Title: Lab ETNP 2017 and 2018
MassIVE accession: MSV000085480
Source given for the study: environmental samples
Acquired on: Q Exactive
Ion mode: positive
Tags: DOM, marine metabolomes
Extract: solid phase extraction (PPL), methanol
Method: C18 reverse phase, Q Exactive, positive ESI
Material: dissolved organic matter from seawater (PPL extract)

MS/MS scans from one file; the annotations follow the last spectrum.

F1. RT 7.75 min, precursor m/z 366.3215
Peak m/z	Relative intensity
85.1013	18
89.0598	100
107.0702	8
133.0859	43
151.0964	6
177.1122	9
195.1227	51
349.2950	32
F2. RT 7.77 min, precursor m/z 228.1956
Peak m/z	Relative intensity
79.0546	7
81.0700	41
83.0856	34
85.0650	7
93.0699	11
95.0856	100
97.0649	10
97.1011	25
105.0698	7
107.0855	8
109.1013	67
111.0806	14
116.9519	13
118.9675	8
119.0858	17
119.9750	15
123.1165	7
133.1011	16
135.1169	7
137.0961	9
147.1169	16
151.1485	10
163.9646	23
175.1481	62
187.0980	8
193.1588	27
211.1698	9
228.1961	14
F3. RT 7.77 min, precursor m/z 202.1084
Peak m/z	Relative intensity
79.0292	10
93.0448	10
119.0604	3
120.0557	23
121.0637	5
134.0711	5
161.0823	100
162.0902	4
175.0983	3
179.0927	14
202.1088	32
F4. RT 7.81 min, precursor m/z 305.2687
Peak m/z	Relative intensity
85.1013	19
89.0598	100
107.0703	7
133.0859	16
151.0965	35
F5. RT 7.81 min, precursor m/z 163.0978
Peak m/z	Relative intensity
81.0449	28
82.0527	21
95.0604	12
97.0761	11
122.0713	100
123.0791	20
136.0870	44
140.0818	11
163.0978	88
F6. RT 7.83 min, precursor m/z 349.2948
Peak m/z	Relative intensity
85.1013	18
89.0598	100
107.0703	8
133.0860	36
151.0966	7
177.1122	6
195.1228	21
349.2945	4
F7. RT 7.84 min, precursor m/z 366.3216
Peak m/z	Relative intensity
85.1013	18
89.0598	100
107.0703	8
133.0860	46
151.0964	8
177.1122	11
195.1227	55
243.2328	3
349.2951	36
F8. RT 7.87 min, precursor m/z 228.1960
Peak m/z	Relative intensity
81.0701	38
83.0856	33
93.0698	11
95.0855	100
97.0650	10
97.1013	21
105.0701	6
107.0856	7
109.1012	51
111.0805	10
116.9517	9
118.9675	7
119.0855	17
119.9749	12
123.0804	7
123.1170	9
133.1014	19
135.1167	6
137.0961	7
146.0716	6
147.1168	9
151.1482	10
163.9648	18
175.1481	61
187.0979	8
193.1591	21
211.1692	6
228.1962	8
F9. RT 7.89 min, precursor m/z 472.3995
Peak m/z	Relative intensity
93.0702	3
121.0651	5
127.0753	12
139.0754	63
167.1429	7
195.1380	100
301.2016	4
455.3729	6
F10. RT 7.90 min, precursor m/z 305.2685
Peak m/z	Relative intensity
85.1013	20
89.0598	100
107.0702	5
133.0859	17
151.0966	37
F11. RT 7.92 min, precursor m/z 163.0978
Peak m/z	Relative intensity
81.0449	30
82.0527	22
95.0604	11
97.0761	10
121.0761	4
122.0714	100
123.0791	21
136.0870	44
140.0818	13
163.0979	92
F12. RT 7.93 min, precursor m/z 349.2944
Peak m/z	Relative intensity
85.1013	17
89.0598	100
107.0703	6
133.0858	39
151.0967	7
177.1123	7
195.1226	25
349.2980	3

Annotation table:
F1 (366.3215): Ion C19H44NO5+, likely [M+NH4]+ of C19H40O5; structure open. Likely class: Organooxygen compounds.
Annotated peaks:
  m/z 349.2950 C19H41O5+ (loss of NH3)
  m/z 195.1227 C8H19O5+
  m/z 151.0964 C6H15O4+
  m/z 107.0702 C4H11O3+
  m/z 85.1013 C6H13+
Possible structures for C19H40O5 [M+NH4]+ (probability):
  2-[2-[2-(2-undecoxyethoxy)ethoxy]ethoxy]ethanol, CCCCCCCCCCCOCCOCCOCCOCCO: 0.49
  other: 0.51
F2 (228.1956): Ion formula C13H26NO2+; adduct and structure open. Likely class: Fatty Acyls.
Annotated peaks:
  m/z 228.1961 precursor
  m/z 211.1698 C13H23O2+ (loss of NH3)
  m/z 193.1588 C13H21O+ (loss of H2O + NH3)
  m/z 175.1481 C13H19+ (loss of 2 H2O + NH3)
  m/z 151.1485 C11H19+ (loss of C2H7NO2)
  m/z 147.1169 C11H15+ (loss of C2H11NO2)
  m/z 135.1169 C10H15+ (loss of C3H11NO2)
  m/z 133.1011 C10H13+ (loss of C3H13NO2)
  m/z 123.1165 C9H15+
  m/z 119.0858 C9H11+
  m/z 111.0806 C7H11O+
  m/z 109.1013 C8H13+
  m/z 107.0855 C8H11+
  m/z 105.0698 C8H9+
  m/z 97.1011 C7H13+
  m/z 97.0649 C6H9O+
  m/z 95.0856 C7H11+
  m/z 93.0699 C7H9+
  m/z 85.0650 C5H9O+
  m/z 83.0856 C6H11+
  m/z 81.0700 C6H9+
  m/z 79.0546 C6H7+
F3 (202.1084): Ion formula C10H12N5+; adduct and structure open.
Annotated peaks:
  m/z 202.1088 precursor
  m/z 161.0823 C8H9N4+ (loss of C2H3N)
  m/z 134.0711 C7H8N3+ (loss of C3H4N2)
  m/z 120.0557 C6H6N3+ (loss of C4H6N2)
  m/z 93.0448 C5H5N2+
  m/z 79.0292 C4H3N2+
F4 (305.2687): Ion formula C17H37O4+; adduct and structure open. Likely class: Organooxygen compounds.
Annotated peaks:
  m/z 151.0965 C6H15O4+
  m/z 107.0703 C4H11O3+
  m/z 85.1013 C6H13+
F5 (163.0978): Ion formula C8H11N4+; adduct and structure open.
Annotated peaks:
  m/z 163.0978 precursor
  m/z 136.0870 C7H10N3+ (loss of HCN)
  m/z 123.0791 C6H9N3+•
  m/z 122.0713 C6H8N3+ (loss of C2H3N)
  m/z 97.0761 C5H9N2+ (loss of C3H2N2)
  m/z 95.0604 C5H7N2+ (loss of C3H4N2)
  m/z 81.0449 C4H5N2+ (loss of C4H6N2)
F6 (349.2948): Ion formula C19H41O5+; adduct and structure open. Likely class: Organooxygen compounds. Co-elutes with F7, which gives this ion as a fragment: possibly formed in the source.
Annotated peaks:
  m/z 349.2945 precursor
  m/z 195.1228 C8H19O5+
  m/z 151.0966 C6H15O4+
  m/z 107.0703 C4H11O3+
  m/z 85.1013 C6H13+
F7 (366.3216): Ion C19H44NO5+, likely [M+NH4]+ of C19H40O5; structure open. Likely class: Organooxygen compounds.
Annotated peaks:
  m/z 349.2951 C19H41O5+ (loss of NH3)
  m/z 195.1227 C8H19O5+
  m/z 151.0964 C6H15O4+
  m/z 107.0703 C4H11O3+
  m/z 85.1013 C6H13+
Possible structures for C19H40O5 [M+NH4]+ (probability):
  2-[2-[2-(2-undecoxyethoxy)ethoxy]ethoxy]ethanol, CCCCCCCCCCCOCCOCCOCCOCCO: 0.49
  other: 0.51
F8 (228.1960): Ion formula C13H26NO2+; adduct and structure open. Likely class: Fatty Acyls.
Annotated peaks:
  m/z 228.1962 precursor
  m/z 211.1692 C13H23O2+ (loss of NH3)
  m/z 193.1591 C13H21O+ (loss of H2O + NH3)
  m/z 175.1481 C13H19+ (loss of 2 H2O + NH3)
  m/z 151.1482 C11H19+ (loss of C2H7NO2)
  m/z 147.1168 C11H15+ (loss of C2H11NO2)
  m/z 135.1167 C10H15+ (loss of C3H11NO2)
  m/z 133.1014 C10H13+ (loss of C3H13NO2)
  m/z 123.1170 C9H15+
  m/z 123.0804 C8H11O+
  m/z 119.0855 C9H11+
  m/z 111.0805 C7H11O+
  m/z 109.1012 C8H13+
  m/z 107.0856 C8H11+
  m/z 105.0701 C8H9+
  m/z 97.1013 C7H13+
  m/z 97.0650 C6H9O+
  m/z 95.0855 C7H11+
  m/z 93.0698 C7H9+
  m/z 83.0856 C6H11+
  m/z 81.0701 C6H9+
F9 (472.3995): Best formula C27H50O5 as [M+NH4]+; not identified further.
Annotated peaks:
  m/z 455.3729 C27H51O5+ (loss of NH3)
  m/z 195.1380 C12H19O2+
  m/z 167.1429 C11H19O+
  m/z 139.0754 C8H11O2+
  m/z 127.0753 C7H11O2+
  m/z 121.0651 C8H9O+
F10 (305.2685): Ion formula C17H37O4+; adduct and structure open. Likely class: Organooxygen compounds.
Annotated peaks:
  m/z 151.0966 C6H15O4+
  m/z 107.0702 C4H11O3+
  m/z 85.1013 C6H13+
F11 (163.0978): Ion formula C8H11N4+; adduct and structure open.
Annotated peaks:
  m/z 163.0979 precursor
  m/z 136.0870 C7H10N3+ (loss of HCN)
  m/z 123.0791 C6H9N3+•
  m/z 122.0714 C6H8N3+ (loss of C2H3N)
  m/z 97.0761 C5H9N2+ (loss of C3H2N2)
  m/z 95.0604 C5H7N2+ (loss of C3H4N2)
  m/z 81.0449 C4H5N2+ (loss of C4H6N2)
F12 (349.2944): Ion formula C19H41O5+; adduct and structure open. Likely class: Organooxygen compounds.
Annotated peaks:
  m/z 349.2980 precursor
  m/z 195.1226 C8H19O5+
  m/z 151.0967 C6H15O4+
  m/z 107.0703 C4H11O3+
  m/z 85.1013 C6H13+
